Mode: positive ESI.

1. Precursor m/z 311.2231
strong (>30%): 81.0708 [C6H9+] 91.0547 [C7H7+] 93.0716 [C7H9+] 95.0876 105.0708 [C8H9+] 107.0864 [C8H11+] 109.1024 [C8H13+] 119.0872 [C9H11+] 121.1029 [C9H13+] 131.0876 [C10H11+] 133.1027 [C10H13+] 135.1178 [C10H15+] 145.1020 [C11H13+] 147.1177 [C11H15+] 159.1180 [C12H15+] 161.1334 [C12H17+] 185.1341
medium (5-30%): 79.0550 [C6H7+] 123.0812 173.1339 175.1484 [C13H19+] 215.1796
ID: Ion C18H31O4+, likely [M+H]+ of C18H30O4; structure open. RT 6.3 min.

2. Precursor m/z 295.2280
strong (>30%): 79.0553 [C6H7+] 81.0705 [C6H9+] 91.0556 [C7H7+] 93.0709 [C7H9+] 95.0865 [C7H11+] 105.0714 [C8H9+] 107.0867 [C8H11+] 109.1019 [C8H13+] 119.0862 [C9H11+] 121.1021 [C9H13+] 131.0865 [C10H11+] 133.1019 [C10H13+] 135.1175 [C10H15+] 145.1020 [C11H13+] 147.1187 [C11H15+] 149.1332 [C11H17+] 173.1340
medium (5-30%): 67.0551 [C5H7+] 161.1335 [C12H17+] 187.1488 191.1447 [C13H19O+] 277.2174 [C18H29O2+ (loss of H2O)]
ID: The ion is C18H31O3+. RT 6.0 min.

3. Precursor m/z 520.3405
strong (>30%): 184.0745 [C5H15NO4P+]
medium (5-30%): 104.1079 [C5H14NO+] 125.0003 [C2H6O4P+] 185.0778 520.3394 [C26H51NO7P+ (precursor)]
weak (<5%): 86.0973 [C5H12N+] 166.0633 258.1113 337.2745 502.3294
ID: lysophosphatidylcholine; LPC 18:2; C26H50NO7P; [M+H]+. RT 6.8 min.

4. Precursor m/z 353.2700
strong (>30%): 81.0711 [C6H9+] 93.0709 [C7H9+] 95.0863 [C7H11+] 107.0862 [C8H11+] 109.1017 [C8H13+] 121.1017 [C9H13+] 131.0861 [C10H11+] 133.1027 [C10H13+] 135.1176 [C10H15+] 145.1023 [C11H13+] 149.1334 [C11H17+] 261.2224 [C18H29O+ (loss of C3H8O3)]
medium (5-30%): 79.0552 [C6H7+] 105.0704 [C8H9+] 119.0864 [C9H11+] 123.1167 147.1182 [C11H15+] 159.1183 [C12H15+] 161.1344 [C12H17+] 163.1490 [C12H19+] 173.1338 [C13H17+] 243.2126 [C18H27+]
ID: [M+H]+ of MG 18:3, C21H36O4. RT 7.7 min.

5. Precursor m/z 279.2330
strong (>30%): 67.0545 [C5H7+] 81.0707 [C6H9+] 95.0870 [C7H11+] 107.0860 [C8H11+] 109.1021 [C8H13+]
medium (5-30%): 79.0553 [C6H7+] 91.0554 [C7H7+] 93.0713 [C7H9+] 97.0659 [C6H9O+] 105.0707 [C8H9+] 121.1015 [C9H13+] 123.0817 131.0016 131.0867 [C10H11+] 133.1018 [C10H13+] 135.1170 [C10H15+] 145.1020 [C11H13+] 147.1175 [C11H15+] 159.1168 163.1493 [C12H19+] 173.1331 201.0476
ID: The ion is C18H31O2+. RT 7.0 min.

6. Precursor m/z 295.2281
strong (>30%): 79.0560 81.0706 [C6H9+] 93.0709 [C7H9+] 95.0864 [C7H11+] 105.0709 [C8H9+] 107.0860 [C8H11+] 109.1022 [C8H13+] 119.0865 [C9H11+] 121.1024 [C9H13+] 131.0866 [C10H11+] 133.1020 [C10H13+] 135.1181 [C10H15+] 145.1026 [C11H13+] 147.1182 [C11H15+] 187.1497
medium (5-30%): 91.0551 [C7H7+] 117.0711 [C9H9+] 123.0812 149.1330 [C11H17+] 159.1173 [C12H15+] 205.1595 277.2172 [C18H29O2+ (loss of H2O)]
ID: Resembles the [M+H-H2O]+ spectrum of FA 18:3 (m/z 261.2213); the precursor differs by +H2O2. 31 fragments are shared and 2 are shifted. That gives C18H31O3+. Likely change: two hydroxyls across a double bond. The link is tentative. RT 7.1 min.

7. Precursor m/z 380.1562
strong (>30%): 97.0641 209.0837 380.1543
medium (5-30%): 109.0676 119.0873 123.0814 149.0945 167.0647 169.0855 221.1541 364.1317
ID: No annotation. RT 6.2 min.

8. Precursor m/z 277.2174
strong (>30%): 79.0550 [C6H7+] 81.0709 [C6H9+] 91.0554 [C7H7+] 93.0710 [C7H9+] 95.0865 [C7H11+] 105.0715 [C8H9+] 107.0868 [C8H11+] 121.1020 [C9H13+] 135.1181 [C10H15+] 149.1329 [C11H17+]
medium (5-30%): 67.0554 [C5H7+] 77.0390 [C6H5+] 109.1021 [C8H13+] 119.0867 [C9H11+] 123.0810 131.0854 133.1018 [C10H13+] 137.0973 [C9H13O+] 145.1024 [C11H13+] 147.1179 [C11H15+] 163.1494 [C12H19+] 277.2166 [C18H29O2+ (precursor)]
ID: The ion is C18H29O2+. RT 7.1 min.

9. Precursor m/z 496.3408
strong (>30%): 184.0742 [C5H15NO4P+]
medium (5-30%): 104.1082 [C5H14NO+] 124.9991 185.0767 313.2761 [C19H37O3+] 496.3383 [C24H51NO7P+ (precursor)]
weak (<5%): 86.0971 [C5H12N+] 121.0650 123.0419 123.0810 163.0752 166.0634 179.0672 186.0781 195.1015 197.0798 253.1042 258.1115 478.3311 [C24H49NO6P+ (loss of H2O)]
ID: Level 3: LPC 16:0 | C24H50NO7P | [M+H]+. The spectrum gives chain length, not branching or attachment site. RT 7.0 min.

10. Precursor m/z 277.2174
strong (>30%): 79.0551 [C6H7+] 81.0708 [C6H9+] 91.0554 [C7H7+] 93.0708 [C7H9+] 95.0865 [C7H11+] 105.0709 [C8H9+] 107.0865 [C8H11+] 119.0866 [C9H11+] 121.1021 [C9H13+] 133.1021 [C10H13+] 135.1179 [C10H15+] 147.1177 [C11H15+] 149.1335 [C11H17+]
medium (5-30%): 109.1020 [C8H13+] 117.0709 [C9H9+] 131.0868 [C10H11+] 145.1020 [C11H13+] 159.1176 [C12H15+] 161.1335 [C12H17+] 173.1338 [C13H17+] 187.1487 [C14H19+ (loss of C4H10O2)] 277.2176 [C18H29O2+ (precursor)]
ID: The ion is C18H29O2+. RT 6.0 min.

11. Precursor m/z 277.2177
strong (>30%): 79.0553 [C6H7+] 91.0551 [C7H7+] 93.0713 [C7H9+] 105.0707 [C8H9+] 107.0864 [C8H11+] 121.1021 [C9H13+] 135.1177 [C10H15+]
medium (5-30%): 67.0550 [C5H7+] 77.0399 [C6H5+] 81.0706 [C6H9+] 94.0750 95.0875 97.0656 [C6H9O+] 109.1020 [C8H13+] 119.0868 [C9H11+] 131.0876 [C10H11+] 133.1017 [C10H13+] 143.0872 [C11H11+] 145.1046 147.1181 [C11H15+] 149.1332 [C11H17+] 277.2189 [C18H29O2+ (precursor)]
ID: The ion is C18H29O2+. RT 6.6 min.

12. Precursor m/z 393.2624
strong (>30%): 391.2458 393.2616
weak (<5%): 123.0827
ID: No annotation. RT 6.7 min.

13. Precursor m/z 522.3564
strong (>30%): 184.0741 [C5H15NO4P+]
medium (5-30%): 97.0645 99.0432 104.1079 [C5H14NO+] 123.0429 123.0808 153.0521 163.0775 [C10H11O2+] 181.0843 193.0857 209.0788 237.1164 251.1256 265.1059 277.1974 [C21H25+] 281.1068 293.1403 333.1731 337.1683 504.3396 519.3636 522.3530
ID: Lipid: LPC 18:1 (C26H52NO7P, [M+H]+). The chain is known only by its carbons and double bonds. RT 7.2 min.

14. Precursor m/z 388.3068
strong (>30%): 132.0661 [C5H10NO3+]
medium (5-30%): 81.0698 [C6H9+] 83.0857 [C6H11+] 86.0609 [C4H8NO+] 88.0769 [C4H10NO+] 95.0877 102.0566 [C4H8NO2+] 119.0853 121.1026 [C9H13+] 123.0812 237.1082 294.2798 [C19H36NO+ (loss of C2H6O4)] 306.2783 324.2906 [C20H38NO2+ (loss of CH2O2 + H2O)] 325.2941 342.2979 370.2953 388.3080 [C21H42NO5+ (precursor)]
weak (<5%): 87.0619 93.0722 322.2794 352.2854 [C21H38NO3+ (loss of 2 H2O)]
ID: Ion C21H42NO5+, likely [M+H]+ of C21H41NO5; structure open. RT 6.4 min.

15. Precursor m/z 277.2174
strong (>30%): 79.0550 [C6H7+] 81.0707 [C6H9+] 91.0551 [C7H7+] 93.0708 [C7H9+] 95.0865 [C7H11+] 105.0707 [C8H9+] 107.0865 [C8H11+] 121.1021 [C9H13+] 135.1177 [C10H15+]
medium (5-30%): 77.0393 [C6H5+] 94.0744 109.1013 [C8H13+] 117.0706 [C9H9+] 119.0860 [C9H11+] 131.0865 [C10H11+] 133.1016 [C10H13+] 145.1026 [C11H13+] 147.1177 [C11H15+] 149.1336 [C11H17+] 159.1181 [C12H15+] 161.1331 [C12H17+] 277.2167 [C18H29O2+ (precursor)]
ID: The ion is C18H29O2+. RT 7.1 min.

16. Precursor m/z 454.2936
strong (>30%): 313.2748 [C19H37O3+]
medium (5-30%): 123.0415 123.0833 155.0116 [C3H8O5P+] 282.2813 [C18H36NO+] 283.2844 314.2809
weak (<5%): 95.0859 98.9854 109.1038 121.0625 123.1187 [C9H15+] 181.0865 193.0831 195.0989 209.0795 237.1102 239.2409 251.1284 257.2491 323.1451
ID: Level 3: LPE 16:0 | C21H44NO7P | [M+H]+. The spectrum gives chain length, not branching or attachment site. RT 6.9 min.

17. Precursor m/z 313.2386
strong (>30%): 79.0554 [C6H7+] 81.0708 [C6H9+] 91.0551 [C7H7+] 93.0710 [C7H9+] 95.0865 [C7H11+] 105.0708 [C8H9+] 107.0865 [C8H11+] 109.1023 [C8H13+] 119.0864 [C9H11+] 121.1021 [C9H13+] 131.0865 [C10H11+] 133.1021 [C10H13+] 135.1177 [C10H15+] 145.1022 [C11H13+] 147.1177 [C11H15+] 149.1331 [C11H17+] 173.1337
medium (5-30%): 159.1176 [C12H15+] 161.1338 [C12H17+] 163.1492 [C12H19+] 187.1493 277.2171 [C18H29O2+ (loss of 2 H2O)]
ID: Level 3: related to the [M+H]+ ion of a known compound, CC1CCC2(CO)C(C(=O)O)=CCCC2C1(C)CCC(CO)CCO, with -C2H2O (-42.0106 Da). (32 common, 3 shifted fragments) So [M+H]+ of C18H32O4. The link is tentative. RT 6.0 min.

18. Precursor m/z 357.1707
strong (>30%): 119.0504 [C8H7O+] 121.0658 [C8H9O+] 131.0504 [C9H7O+] 137.0608 [C8H9O2+] 147.0451 [C9H7O2+] 179.0714 [C10H11O3+] 259.0983 [C15H15O4+ (loss of C6H10O)]
medium (5-30%): 103.0549 [C8H7+] 122.0372 122.0693 132.0537 135.0814 [C9H11O+] 138.0652 148.0482 153.0559 [C8H9O3+] 163.0774 [C10H11O2+] 213.0550 [C13H9O3+] 227.0710 [C14H11O3+] 260.0999
weak (<5%): 91.0546 [C7H7+] 120.0548 196.0539
ID: The ion is C21H25O5+. RT 6.2 min.

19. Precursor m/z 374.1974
strong (>30%): 119.0499 [C8H7O+] 121.0656 [C8H9O+] 131.0503 [C9H7O+] 137.0608 [C8H9O2+] 147.0450 [C9H7O2+] 163.0768 [C10H11O2+] 179.0714 [C10H11O3+] 259.0978 [C15H15O4+]
medium (5-30%): 103.0553 [C8H7+] 122.0696 138.0641 148.0482 153.0561 [C8H9O3+] 180.0747 223.0984 [C12H15O4+] 227.0706 260.1010
weak (<5%): 132.0536 135.0813 [C9H11O+] 189.0927 207.1028 [C12H15O3+] 357.1706
ID: Ion C21H28NO5+, likely [M+NH4]+ of C21H24O5; structure open. RT 6.2 min.
Ranked candidates for C21H24O5 [M+NH4]+: COc1cccc(CCC(=O)C=CCCc2cc(O)c(O)c(OC)c2)c1 (in silico), p=0.09; Gingerenone A, COc1cc(CCC=CC(=O)CCc2ccc(O)c(OC)c2)ccc1O, p=0.05; something else, p=0.86

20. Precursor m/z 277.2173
strong (>30%): 79.0553 [C6H7+] 81.0709 [C6H9+] 91.0550 [C7H7+] 93.0709 [C7H9+] 95.0864 [C7H11+] 105.0709 [C8H9+] 107.0864 [C8H11+] 121.1022 [C9H13+] 135.1178 [C10H15+]
medium (5-30%): 67.0554 [C5H7+] 94.0743 109.1018 [C8H13+] 117.0700 [C9H9+] 119.0861 [C9H11+] 131.0863 [C10H11+] 133.1018 [C10H13+] 145.1015 [C11H13+] 147.1189 [C11H15+] 149.1340 [C11H17+] 159.1176 [C12H15+] 161.1334 [C12H17+] 277.2169 [C18H29O2+ (precursor)]
ID: The ion is C18H29O2+. Likely class: Fatty Acyls. RT 7.1 min.

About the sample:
Source given for the study: food metagenome
MS platform: maXis
Study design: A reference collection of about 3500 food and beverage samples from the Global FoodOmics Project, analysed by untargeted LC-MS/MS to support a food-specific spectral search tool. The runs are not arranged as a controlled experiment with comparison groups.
Material: food and beverage
Method: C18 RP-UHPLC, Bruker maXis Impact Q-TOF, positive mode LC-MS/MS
Extract: ethanol
Study: Global Foodomics dataset 3500
MassIVE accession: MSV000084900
